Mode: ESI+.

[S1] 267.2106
267.211(100%) "precursor",
141.070(31%) "C11H9+",
169.101(24%) "C13H13+",
183.116(19%) "C14H15+",
225.164(12%) "C17H21+",
197.132(10%) "C15H17+",
95.085(8%) "C7H11+",
155.085(8%) "C12H11+",
81.070(7%) "C6H9+",
143.085(7%) "C11H11+",
185.132(7%) "C14H17+",
211.149(7%),
239.180(6%) "C18H23+",
129.070(6%) "C10H9+",
157.101(5%) "C12H13+",
145.101(5%) "C11H13+",
67.055(4%) "C5H7+",
119.086(4%) "C9H11+",
171.117(4%) "C13H15+",
109.102(3%) "C8H13+",
159.117(3%) "C12H15+",
97.870(3%),
150.915(3%),
50.048(3%)
The ion is C20H27+. Estimated probability 0.98. tR 388 s.

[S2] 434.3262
130.086(100%) "C6H12NO2+",
60.081(78%) "C3H10N+",
434.327(58%) "precursor",
91.054(30%) "C7H7+",
119.085(24%) "C9H11+",
143.034(21%) "C6H7O4+",
79.054(20%) "C6H7+",
67.055(18%) "C5H7+",
105.070(17%) "C8H9+",
93.070(17%) "C7H9+",
97.065(14%) "C6H9O+",
95.085(13%) "C7H11+",
81.070(13%) "C6H9+",
96.044(12%) "C5H6NO+",
203.179(11%) "C15H23+",
133.101(11%) "C10H13+",
69.070(10%) "C5H9+",
171.116(10%) "C13H15+",
269.227(9%) "C20H29+",
131.086(9%) "C10H11+",
157.101(9%) "C12H13+",
107.086(8%) "C8H11+",
117.070(8%) "C9H9+",
148.097(7%) "C6H14NO3+",
147.117(6%) "C11H15+",
121.101(6%) "C9H13+",
109.101(6%) "C8H13+",
129.070(5%) "C10H9+",
57.070(5%) "C4H9+",
143.086(5%) "C11H11+",
145.101(5%) "C11H13+",
211.096(4%) "C11H15O4+",
185.082(4%) "C9H13O4+",
117.018(4%) "C4H5O4+",
185.132(4%) "C14H17+",
115.063(4%)
Ion C26H44NO4+, likely [M]+ of C26H44NO4; structure open. Estimated probability 0.84. tR 390 s.
Ranked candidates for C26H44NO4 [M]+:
CCCCCC=CCC=CCC=CCC=CCCCC(=O)OC(C[N+](C)(C)C)C(=O)O (in silico): 0.23
none of these: 0.77

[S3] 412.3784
412.378(100%) "precursor",
312.290(83%) "C19H38NO2+",
255.232(66%) "C16H31O2+",
102.091(21%) "C5H12NO+",
272.258(14%) "C16H34NO2+",
62.061(14%) "C2H8NO+",
85.065(11%) "C5H9O+",
123.117(6%) "C9H15+",
126.103(4%),
84.081(4%) "C5H10N+",
57.070(3%),
81.070(3%),
184.170(3%),
95.085(3%)
Ion C25H50NO3+, likely [M+H]+ of C25H49NO3; structure open. Estimated probability 0.90. tR 392 s.
Ranked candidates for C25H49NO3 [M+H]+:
CCCCCCCCCCCCCC(=O)OCCN1C(C)(C)CC(O)CC1(C)C (in silico): 0.18
none of these: 0.82

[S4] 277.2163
277.216(100%) "precursor",
135.117(70%) "C10H15+",
93.070(58%) "C7H9+",
121.101(50%) "C9H13+",
107.086(50%) "C8H11+",
81.070(43%) "C6H9+",
95.085(31%) "C7H11+",
79.054(27%) "C6H7+",
149.133(26%) "C11H17+",
67.055(19%) "C5H7+",
71.086(15%) "C5H11+",
105.070(13%) "C8H9+",
179.143(12%) "C12H19O+",
91.054(12%) "C7H7+",
119.085(12%) "C9H11+",
69.070(11%) "C5H9+",
99.080(10%) "C6H11O+",
55.055(10%) "C4H7+",
147.117(9%) "C11H15+",
109.101(9%) "C8H13+",
133.101(8%) "C10H13+",
235.169(8%) "C15H23O2+",
161.133(8%) "C12H17+",
151.112(8%) "C10H15O+",
137.060(7%) "C8H9O2+",
163.148(6%) "C12H19+",
259.206(6%) "C18H27O+",
95.049(6%) "C6H7O+",
131.086(6%) "C10H11+",
221.155(6%),
175.147(5%) "C13H19+",
83.086(5%) "C6H11+",
167.107(5%) "C10H15O2+",
123.117(4%) "C9H15+",
241.195(4%) "C18H25+",
157.101(3%)
The ion is C18H29O2+. Estimated probability 1.00. tR 392 s.

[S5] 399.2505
199.073(100%) "C6H16O5P+",
57.070(91%) "C4H9+ (*CCCC)",
101.096(48%) "C6H13O+ (*CCOCCCC)",
83.086(39%) "C6H11+",
55.055(39%) "C4H7+",
299.162(29%) "C12H28O6P+ (*OP(=O)(OCCOCCCC)OCCOCCCC)",
143.010(18%) "C2H8O5P+",
98.984(17%) "H4O4P+",
399.250(7%) "precursor",
125.000(7%) "C2H6O4P+",
59.050(6%) "C3H7O+"
[M+H]+ of C18H39O7P: Tri(butoxyethyl)phosphate, CCCCOCCOP(=O)(OCCOCCCC)OCCOCCCC. Estimated probability 0.97. tR 394 s.
Ranked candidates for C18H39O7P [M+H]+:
Tri(butoxyethyl)phosphate, CCCCOCCOP(=O)(OCCOCCCC)OCCOCCCC: 0.97
none of these: 0.03

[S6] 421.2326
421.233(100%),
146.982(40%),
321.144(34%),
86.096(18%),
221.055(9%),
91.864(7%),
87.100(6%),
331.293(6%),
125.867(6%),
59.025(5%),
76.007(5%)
No annotation. tR 395 s.

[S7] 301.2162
301.216(100%) "precursor",
99.080(50%) "C6H11O+",
71.086(49%) "C5H11+",
187.111(44%) "C13H15O+",
131.086(29%) "C10H11+",
141.127(28%) "C9H17O+",
283.206(28%) "C20H27O+",
185.132(28%) "C14H17+",
117.070(27%) "C9H9+",
169.101(26%) "C13H13+",
143.086(26%) "C11H11+",
81.070(25%) "C6H9+",
145.101(21%) "C11H13+",
119.085(19%) "C9H11+",
155.085(15%) "C12H11+",
199.111(15%) "C14H15O+",
239.180(14%),
181.101(14%),
129.070(14%) "C10H9+",
217.159(14%) "C15H21O+",
203.143(13%) "C14H19O+",
157.101(13%) "C12H13+",
67.055(13%) "C5H7+",
93.070(12%) "C7H9+",
171.116(12%) "C13H15+",
105.070(12%) "C8H9+",
79.054(11%) "C6H7+",
195.117(11%),
199.147(9%) "C15H19+",
141.070(8%) "C11H9+",
159.117(8%) "C12H15+",
265.196(8%),
91.054(7%) "C7H7+",
133.101(7%) "C10H13+",
69.070(7%) "C5H9+",
241.195(7%) "C18H25+"
The ion is C20H29O2+. Estimated probability 0.99. tR 398 s.

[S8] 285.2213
285.221(100%) "precursor",
267.210(32%) "C20H27+",
183.117(21%) "C14H15+",
131.086(15%) "C10H11+",
201.128(13%) "C14H17O+",
159.080(11%) "C11H11O+",
129.070(10%) "C10H9+",
117.070(9%) "C9H9+",
197.133(9%) "C15H17+",
141.070(8%) "C11H9+",
225.164(8%) "C17H21+",
145.101(7%) "C11H13+",
201.164(7%) "C15H21+",
157.102(7%) "C12H13+",
169.101(7%) "C13H13+",
171.117(6%) "C13H15+",
241.194(6%) "C18H25+",
267.174(5%),
211.147(5%),
155.085(5%) "C12H11+",
143.085(5%) "C11H11+",
173.096(4%) "C12H13O+",
159.117(4%) "C12H15+",
173.132(4%) "C13H17+",
199.148(4%) "C15H19+",
57.070(4%) "C4H9+",
105.070(3%) "C8H9+",
185.131(3%),
91.054(3%) "C7H7+",
187.148(3%) "C14H19+",
81.070(3%) "C6H9+",
187.111(2%) "C13H15O+",
239.178(2%) "C18H23+",
249.163(2%),
95.085(2%) "C7H11+",
79.054(2%) "C6H7+"
Tentative composition C20H29O+. Estimated probability 0.82. tR 400 s.

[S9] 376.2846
376.286(100%) "precursor",
95.086(29%) "C7H11+",
156.066(28%) "C7H10NO3+",
67.055(27%) "C5H7+",
81.070(26%) "C6H9+",
182.081(25%) "C9H12NO3+",
79.054(22%) "C6H7+",
121.101(21%) "C9H13+",
196.097(20%) "C10H14NO3+",
93.070(16%) "C7H9+",
109.101(15%) "C8H13+",
208.097(14%) "C11H14NO3+",
69.070(13%) "C5H9+",
107.086(12%) "C8H11+",
135.117(12%) "C10H15+",
83.086(9%) "C6H11+",
170.081(9%) "C8H12NO3+",
55.055(6%) "C4H7+",
144.066(6%) "C6H10NO3+",
83.050(4%) "C5H7O+",
82.065(4%) "C5H8N+",
97.102(4%) "C7H13+",
335.168(3%),
358.277(3%),
372.038(3%),
122.060(3%) "C7H8NO+",
154.086(3%) "C8H12NO2+",
85.029(3%) "C4H5O2+",
80.050(3%) "C5H6N+"
The ion is C23H38NO3+. Estimated probability 0.97. tR 403 s.

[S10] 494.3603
104.107(100%) "C5H14NO+",
494.361(36%) "precursor",
86.096(35%) "C5H12N+",
184.073(28%) "C5H15NO4P+",
125.000(19%) "C2H6O4P+",
181.026(12%) "C5H10O5P+",
240.099(8%) "C8H19NO5P+",
60.081(7%) "C3H10N+"
[M+H]+ of LPC O-17:1, C25H52NO6P. Estimated probability 0.98. tR 405 s.

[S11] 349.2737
349.274(100%) "precursor",
179.143(62%) "C12H19O+",
123.080(17%) "C8H11O+",
293.211(11%) "C18H29O3+",
331.265(7%),
95.085(6%) "C7H11+",
105.069(4%) "C8H9+",
109.065(4%) "C7H9O+",
71.086(4%) "C5H11+",
69.070(4%) "C5H9+",
107.085(3%) "C8H11+",
93.070(3%) "C7H9+",
149.132(3%) "C11H17+",
121.102(3%) "C9H13+",
81.070(3%) "C6H9+",
312.932(3%),
123.117(3%) "C9H15+",
66.931(2%)
The ion is C22H37O3+. Estimated probability 0.99. tR 409 s.

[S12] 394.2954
394.295(100%) "precursor",
364.284(39%) "C22H38NO3+",
280.264(24%) "C18H34NO+",
71.013(17%) "C3H3O2+",
304.264(12%) "C20H34NO+",
262.253(8%) "C18H32N+",
376.285(7%) "C23H38NO3+",
346.274(7%) "C22H36NO2+",
276.269(7%) "C19H34N+",
95.086(5%) "C7H11+",
334.274(4%) "C21H36NO2+",
67.055(4%) "C5H7+",
93.070(4%) "C7H9+",
69.070(4%) "C5H9+",
79.054(4%) "C6H7+",
94.065(4%) "C6H8N+",
250.252(4%) "C17H32N+",
81.070(4%) "C6H9+",
350.268(4%) "C21H36NO3+",
260.237(4%) "C18H30N+",
121.101(3%) "C9H13+",
290.248(3%) "C19H32NO+",
82.065(3%) "C5H8N+",
83.086(3%) "C6H11+",
108.081(3%) "C7H10N+",
70.029(3%) "C3H4NO+",
119.086(3%) "C9H11+",
109.101(2%) "C8H13+",
91.054(2%) "C7H7+",
328.265(2%) "C22H34NO+",
97.101(2%) "C7H13+",
196.096(2%) "C10H14NO3+",
318.279(2%) "C21H36NO+",
55.055(2%) "C4H7+",
57.070(2%) "C4H9+",
105.070(2%)
The ion is C23H40NO4+. Estimated probability 0.97. tR 411 s.

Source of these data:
Source given for the study: environmental samples
Mass spectrometer: Q Exactive
This injection: method: C18 reversed-phase, positive mode, Q Exactive DDA
Dataset: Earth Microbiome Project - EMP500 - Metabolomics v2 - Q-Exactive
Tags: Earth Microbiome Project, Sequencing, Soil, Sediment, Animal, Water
